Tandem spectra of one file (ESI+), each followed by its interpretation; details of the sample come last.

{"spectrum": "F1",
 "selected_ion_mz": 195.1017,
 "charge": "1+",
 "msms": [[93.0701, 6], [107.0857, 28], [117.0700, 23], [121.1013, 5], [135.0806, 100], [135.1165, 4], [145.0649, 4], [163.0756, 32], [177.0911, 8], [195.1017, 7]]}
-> The ion is C11H15O3+. Estimated probability 1.00. tR 8.8 min.
Fragment ions: m/z 195.1017 C11H15O3+ precursor; m/z 177.0911 C11H13O2+ loss of H2O; m/z 163.0756 C10H11O2+ loss of CH4O; m/z 145.0649 C10H9O+ loss of CH6O2; m/z 135.0806 C9H11O+ loss of C2H4O2; m/z 121.1013 C9H13+ loss of C2H2O3; m/z 117.0700 C9H9+ loss of C2H6O3; m/z 107.0857 C8H11+ loss of C3H4O3; m/z 93.0701 C7H9+ loss of C4H6O3

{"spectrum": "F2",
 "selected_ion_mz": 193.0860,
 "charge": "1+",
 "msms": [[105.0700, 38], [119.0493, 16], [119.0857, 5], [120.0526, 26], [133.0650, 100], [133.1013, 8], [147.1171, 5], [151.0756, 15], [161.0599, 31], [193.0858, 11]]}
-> The ion is C11H13O3+. Estimated probability 1.00. tR 8.8 min.
Fragment ions: m/z 193.0858 C11H13O3+ precursor; m/z 161.0599 C10H9O2+ loss of CH4O; m/z 151.0756 C9H11O2+ loss of C2H2O; m/z 133.0650 C9H9O+ loss of C2H4O2; m/z 119.0857 C9H11+ loss of C2H2O3; m/z 119.0493 C8H7O+ loss of C3H6O2; m/z 105.0700 C8H9+ loss of C3H4O3

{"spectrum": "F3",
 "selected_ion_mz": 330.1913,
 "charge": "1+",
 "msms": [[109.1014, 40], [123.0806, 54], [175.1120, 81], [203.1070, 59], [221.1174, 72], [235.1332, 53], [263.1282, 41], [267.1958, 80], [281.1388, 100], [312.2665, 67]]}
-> The ion is C16H28NO6+. Estimated probability 1.00. tR 8.8 min.
Fragment ions: m/z 281.1388 C15H21O5+ loss of CH7NO; m/z 263.1282 C15H19O4+ loss of CH9NO2; m/z 235.1332 C14H19O3+ loss of C2H9NO3; m/z 221.1174 C13H17O3+ loss of C3H11NO3; m/z 203.1070 C13H15O2+ loss of C3H13NO4; m/z 175.1120 C12H15O+ loss of C4H13NO5; m/z 123.0806 C8H11O+; m/z 109.1014 C8H13+

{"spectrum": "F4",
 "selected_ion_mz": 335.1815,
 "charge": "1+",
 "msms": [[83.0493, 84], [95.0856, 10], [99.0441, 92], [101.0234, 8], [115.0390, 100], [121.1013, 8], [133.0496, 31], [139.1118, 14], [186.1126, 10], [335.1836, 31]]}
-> Formula only (level 4): C14H26N2O7, [M+H]+. tR 8.9 min.
Fragment ions: m/z 335.1836 C14H27N2O7+ precursor; m/z 186.1126 C9H16NO3+ loss of C5H11NO4; m/z 139.1118 C9H15O+ loss of C5H12N2O6; m/z 133.0496 C5H9O4+; m/z 121.1013 C9H13+; m/z 115.0390 C5H7O3+; m/z 101.0234 C4H5O3+; m/z 99.0441 C5H7O2+; m/z 95.0856 C7H11+; m/z 83.0493 C5H7O+

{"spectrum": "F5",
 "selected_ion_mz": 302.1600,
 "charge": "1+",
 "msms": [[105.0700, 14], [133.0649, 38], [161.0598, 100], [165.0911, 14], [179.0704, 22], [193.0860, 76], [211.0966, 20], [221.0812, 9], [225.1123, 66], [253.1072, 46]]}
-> C14H24NO6+; most likely C14H20O6 as [M+NH4]+. No structure assigned. Estimated probability 0.99. tR 8.9 min.
Fragment ions: m/z 253.1072 C13H17O5+ loss of CH7NO; m/z 225.1123 C12H17O4+ loss of C2H7NO2; m/z 221.0812 C12H13O4+ loss of C2H11NO2; m/z 211.0966 C11H15O4+ loss of C3H9NO2; m/z 193.0860 C11H13O3+ loss of C3H11NO3; m/z 165.0911 C10H13O2+ loss of C4H11NO4; m/z 161.0598 C10H9O2+ loss of C4H15NO4; m/z 133.0649 C9H9O+ loss of C5H15NO5; m/z 105.0700 C8H9+ loss of C6H15NO6
Structure candidates for C14H20O6 [M+NH4]+, most likely first: trimethyl (2S,3S)-bicyclo[2.2.2]octane-1,2,3-tricarboxylate, COC(=O)C1C2CCC(C(=O)OC)(CC2)C1C(=O)OC: 0.13; not listed: 0.87

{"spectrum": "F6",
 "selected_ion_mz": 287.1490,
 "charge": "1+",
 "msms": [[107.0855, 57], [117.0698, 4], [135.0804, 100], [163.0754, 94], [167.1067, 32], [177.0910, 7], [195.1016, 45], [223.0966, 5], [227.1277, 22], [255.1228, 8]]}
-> C14H23O6+; most likely C14H22O6 as [M+H]+. No structure assigned. Estimated probability 0.98. tR 8.9 min.
Fragment ions: m/z 255.1228 C13H19O5+ loss of CH4O; m/z 227.1277 C12H19O4+ loss of C2H4O2; m/z 223.0966 C12H15O4+ loss of C2H8O2; m/z 195.1016 C11H15O3+ loss of C3H8O3; m/z 177.0910 C11H13O2+ loss of C3H10O4; m/z 167.1067 C10H15O2+ loss of C4H8O4; m/z 135.0804 C9H11O+ loss of C5H12O5; m/z 107.0855 C8H11+ loss of C6H12O6

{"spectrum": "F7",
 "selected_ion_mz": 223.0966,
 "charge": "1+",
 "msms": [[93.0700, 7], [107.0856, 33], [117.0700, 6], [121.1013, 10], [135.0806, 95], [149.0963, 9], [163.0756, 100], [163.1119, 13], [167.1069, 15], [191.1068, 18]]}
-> The ion is C12H15O4+. Estimated probability 1.00. tR 9.0 min.
Fragment ions: m/z 167.1069 C10H15O2+ loss of C2O2; m/z 163.0756 C10H11O2+ loss of C2H4O2; m/z 149.0963 C10H13O+ loss of C2H2O3; m/z 135.0806 C9H11O+ loss of C3H4O3; m/z 121.1013 C9H13+ loss of C3H2O4; m/z 117.0700 C9H9+ loss of C3H6O4; m/z 107.0856 C8H11+ loss of C4H4O4; m/z 93.0700 C7H9+ loss of C5H6O4

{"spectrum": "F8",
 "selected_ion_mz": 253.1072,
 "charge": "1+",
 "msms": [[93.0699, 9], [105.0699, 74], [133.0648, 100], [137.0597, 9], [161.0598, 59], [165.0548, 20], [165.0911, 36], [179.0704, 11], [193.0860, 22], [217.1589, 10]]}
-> The ion is C13H17O5+. Estimated probability 1.00. tR 9.1 min.
Fragment ions: m/z 193.0860 C11H13O3+ loss of C2H4O2; m/z 179.0704 C10H11O3+ loss of C3H6O2; m/z 165.0911 C10H13O2+ loss of C3H4O3; m/z 165.0548 C9H9O3+ loss of C4H8O2; m/z 161.0598 C10H9O2+ loss of C3H8O3; m/z 137.0597 C8H9O2+ loss of C5H8O3; m/z 133.0648 C9H9O+ loss of C4H8O4; m/z 105.0699 C8H9+ loss of C5H8O5; m/z 93.0699 C7H9+ loss of C6H8O5

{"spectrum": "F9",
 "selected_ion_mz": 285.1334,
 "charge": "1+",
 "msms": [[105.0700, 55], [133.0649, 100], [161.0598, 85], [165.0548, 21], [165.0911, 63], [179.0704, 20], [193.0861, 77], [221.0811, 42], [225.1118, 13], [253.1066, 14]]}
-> C14H21O6+; most likely C14H20O6 as [M+H]+. No structure assigned. Estimated probability 0.94. tR 9.1 min.
Fragment ions: m/z 253.1066 C13H17O5+ loss of CH4O; m/z 225.1118 C12H17O4+ loss of C2H4O2; m/z 221.0811 C12H13O4+ loss of C2H8O2; m/z 193.0861 C11H13O3+ loss of C3H8O3; m/z 179.0704 C10H11O3+ loss of C4H10O3; m/z 165.0911 C10H13O2+ loss of C4H8O4; m/z 165.0548 C9H9O3+ loss of C5H12O3; m/z 133.0649 C9H9O+ loss of C5H12O5; m/z 105.0700 C8H9+ loss of C6H12O6

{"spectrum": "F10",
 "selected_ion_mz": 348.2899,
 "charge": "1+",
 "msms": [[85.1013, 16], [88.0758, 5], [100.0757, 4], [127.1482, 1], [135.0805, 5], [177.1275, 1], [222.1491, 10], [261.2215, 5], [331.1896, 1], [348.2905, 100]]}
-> The ion is C22H38NO2+. Class: Benzene and substituted derivatives. Estimated probability 1.00. tR 9.3 min.
Fragment ions: m/z 348.2905 C22H38NO2+ precursor; m/z 261.2215 C18H29O+ loss of C4H9NO; m/z 222.1491 C13H20NO2+ loss of C9H18; m/z 177.1275 C12H17O+ loss of C10H21NO; m/z 135.0805 C9H11O+; m/z 127.1482 C9H19+; m/z 100.0757 C5H10NO+; m/z 88.0758 C4H10NO+; m/z 85.1013 C6H13+

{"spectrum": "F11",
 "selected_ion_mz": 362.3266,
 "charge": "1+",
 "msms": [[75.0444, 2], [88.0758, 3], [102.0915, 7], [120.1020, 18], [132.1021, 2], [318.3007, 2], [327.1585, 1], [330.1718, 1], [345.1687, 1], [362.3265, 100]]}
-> C20H44NO4+; most likely C20H44NO4 as [M]+. No structure assigned. Estimated probability 0.98. tR 9.3 min.
Fragment ions: m/z 362.3265 C20H44NO4+ precursor; m/z 318.3007 C18H40NO3+ loss of C2H4O; m/z 132.1021 C6H14NO2+; m/z 120.1020 C5H14NO2+; m/z 102.0915 C5H12NO+; m/z 88.0758 C4H10NO+; m/z 75.0444 C3H7O2+

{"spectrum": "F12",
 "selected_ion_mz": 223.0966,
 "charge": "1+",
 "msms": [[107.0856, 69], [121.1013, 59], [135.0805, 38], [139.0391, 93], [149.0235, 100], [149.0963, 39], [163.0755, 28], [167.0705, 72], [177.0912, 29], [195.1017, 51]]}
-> The ion is C12H15O4+. Estimated probability 1.00. tR 9.4 min.
Fragment ions: m/z 195.1017 C11H15O3+ loss of CO; m/z 177.0912 C11H13O2+ loss of CH2O2; m/z 167.0705 C9H11O3+ loss of C3H4O; m/z 163.0755 C10H11O2+ loss of C2H4O2; m/z 149.0963 C10H13O+ loss of C2H2O3; m/z 149.0235 C8H5O3+ loss of C4H10O; m/z 139.0391 C7H7O3+ loss of C5H8O; m/z 135.0805 C9H11O+ loss of C3H4O3; m/z 121.1013 C9H13+ loss of C3H2O4; m/z 107.0856 C8H11+ loss of C4H4O4

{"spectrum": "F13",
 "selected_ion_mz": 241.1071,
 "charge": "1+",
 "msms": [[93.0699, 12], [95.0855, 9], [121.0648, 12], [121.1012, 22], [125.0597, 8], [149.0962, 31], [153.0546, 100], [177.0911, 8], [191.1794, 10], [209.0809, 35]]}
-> C12H17O5+; most likely C12H16O5 as [M+H]+. No structure assigned. Estimated probability 0.98. tR 9.4 min.
Fragment ions: m/z 209.0809 C11H13O4+ loss of CH4O; m/z 177.0911 C11H13O2+ loss of CH2O2 + H2O; m/z 153.0546 C8H9O3+ loss of C4H8O2; m/z 149.0962 C10H13O+ loss of C2H4O4; m/z 125.0597 C7H9O2+ loss of C5H8O3; m/z 121.1012 C9H13+ loss of C3H4O5; m/z 121.0648 C8H9O+ loss of C4H8O4; m/z 95.0855 C7H11+ loss of C5H6O5; m/z 93.0699 C7H9+ loss of C5H8O5

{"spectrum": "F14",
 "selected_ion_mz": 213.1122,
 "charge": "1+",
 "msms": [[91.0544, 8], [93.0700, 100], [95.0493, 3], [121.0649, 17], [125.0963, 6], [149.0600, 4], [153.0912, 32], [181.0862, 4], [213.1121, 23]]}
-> The ion is C11H17O4+. Estimated probability 1.00. tR 9.6 min.
Fragment ions: m/z 213.1121 C11H17O4+ precursor; m/z 153.0912 C9H13O2+ loss of C2H4O2; m/z 125.0963 C8H13O+ loss of C3H4O3; m/z 121.0649 C8H9O+ loss of C3H8O3; m/z 93.0700 C7H9+ loss of C4H8O4; m/z 91.0544 C7H7+ loss of C4H10O4

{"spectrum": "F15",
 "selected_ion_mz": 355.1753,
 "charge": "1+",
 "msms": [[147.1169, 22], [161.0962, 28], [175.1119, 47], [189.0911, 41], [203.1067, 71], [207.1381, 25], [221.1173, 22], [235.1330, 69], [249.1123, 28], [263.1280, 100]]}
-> C18H27O7+; most likely C18H26O7 as [M+H]+. No structure assigned. Estimated probability 0.95. tR 9.8 min.
Fragment ions: m/z 263.1280 C15H19O4+ loss of C3H8O3; m/z 249.1123 C14H17O4+ loss of C4H10O3; m/z 235.1330 C14H19O3+ loss of C4H8O4; m/z 221.1173 C13H17O3+ loss of C5H10O4; m/z 207.1381 C13H19O2+ loss of C5H8O5; m/z 203.1067 C13H15O2+ loss of C5H12O5; m/z 189.0911 C12H13O2+ loss of C6H14O5; m/z 175.1119 C12H15O+ loss of C6H12O6; m/z 161.0962 C11H13O+ loss of C7H14O6; m/z 147.1169 C11H15+

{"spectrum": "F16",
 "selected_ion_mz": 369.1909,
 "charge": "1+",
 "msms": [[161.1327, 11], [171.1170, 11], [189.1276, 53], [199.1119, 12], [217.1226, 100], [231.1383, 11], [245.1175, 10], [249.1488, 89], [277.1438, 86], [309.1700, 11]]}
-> C19H29O7+; most likely C19H28O7 as [M+H]+. No structure assigned. Estimated probability 0.98. tR 10.0 min.
Fragment ions: m/z 309.1700 C17H25O5+ loss of C2H4O2; m/z 277.1438 C16H21O4+ loss of C3H8O3; m/z 249.1488 C15H21O3+ loss of C4H8O4; m/z 231.1383 C15H19O2+ loss of C4H10O5; m/z 217.1226 C14H17O2+ loss of C5H12O5; m/z 199.1119 C14H15O+ loss of C5H14O6; m/z 189.1276 C13H17O+ loss of C6H12O6; m/z 171.1170 C13H15+ loss of C6H14O7; m/z 161.1327 C12H17+

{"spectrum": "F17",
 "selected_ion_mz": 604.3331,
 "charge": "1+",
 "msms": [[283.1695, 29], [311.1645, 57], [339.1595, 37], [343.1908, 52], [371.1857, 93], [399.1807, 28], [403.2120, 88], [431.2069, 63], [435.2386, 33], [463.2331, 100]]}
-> Not annotated. tR 10.3 min.

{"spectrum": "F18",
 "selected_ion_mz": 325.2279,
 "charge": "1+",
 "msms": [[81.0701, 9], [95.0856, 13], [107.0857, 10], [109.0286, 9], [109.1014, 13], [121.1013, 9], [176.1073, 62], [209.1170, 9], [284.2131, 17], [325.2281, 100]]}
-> The ion is C21H29N2O+. Class: Benzene and substituted derivatives. Estimated probability 1.00. tR 10.5 min.
Fragment ions: m/z 325.2281 C21H29N2O+ precursor; m/z 284.2131 C20H28O+•; m/z 176.1073 C11H14NO+ loss of C10H15N; m/z 121.1013 C9H13+; m/z 109.1014 C8H13+; m/z 107.0857 C8H11+; m/z 95.0856 C7H11+; m/z 81.0701 C6H9+

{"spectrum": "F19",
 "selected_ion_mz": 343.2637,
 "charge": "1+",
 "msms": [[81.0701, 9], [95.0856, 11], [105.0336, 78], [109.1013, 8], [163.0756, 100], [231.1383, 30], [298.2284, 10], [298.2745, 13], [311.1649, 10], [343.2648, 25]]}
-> The ion is C23H35O2+. Estimated probability 0.98. tR 10.6 min.
Fragment ions: m/z 343.2648 C23H35O2+ precursor; m/z 298.2284 C21H30O+•; m/z 231.1383 C15H19O2+ loss of C8H16; m/z 163.0756 C10H11O2+ loss of C13H24; m/z 109.1013 C8H13+; m/z 105.0336 C7H5O+; m/z 95.0856 C7H11+; m/z 81.0701 C6H9+

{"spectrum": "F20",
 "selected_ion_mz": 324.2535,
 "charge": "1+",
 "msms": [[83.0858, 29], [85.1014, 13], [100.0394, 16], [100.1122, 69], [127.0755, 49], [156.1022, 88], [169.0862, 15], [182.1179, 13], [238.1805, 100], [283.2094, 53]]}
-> C19H34NO3+; most likely C19H33NO3 as [M+H]+. No structure assigned. Estimated probability 0.93. tR 10.7 min.
Fragment ions: m/z 238.1805 C14H24NO2+ loss of C5H10O; m/z 182.1179 C10H16NO2+ loss of C9H18O; m/z 169.0862 C9H13O3+ loss of C10H21N; m/z 156.1022 C8H14NO2+ loss of C11H20O; m/z 127.0755 C7H11O2+ loss of C12H23NO; m/z 100.1122 C6H14N+; m/z 100.0394 C4H6NO2+; m/z 85.1014 C6H13+; m/z 83.0858 C6H11+

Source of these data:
Source given for the study: environmental samples
MS platform: Q Exactive
Study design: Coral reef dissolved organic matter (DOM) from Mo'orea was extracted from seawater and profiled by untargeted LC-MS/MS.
Setting: coral reef, Mo'orea
Method: Q Exactive LC-MS/MS, PPL extract
Material: seawater DOM (PPL extract)
Data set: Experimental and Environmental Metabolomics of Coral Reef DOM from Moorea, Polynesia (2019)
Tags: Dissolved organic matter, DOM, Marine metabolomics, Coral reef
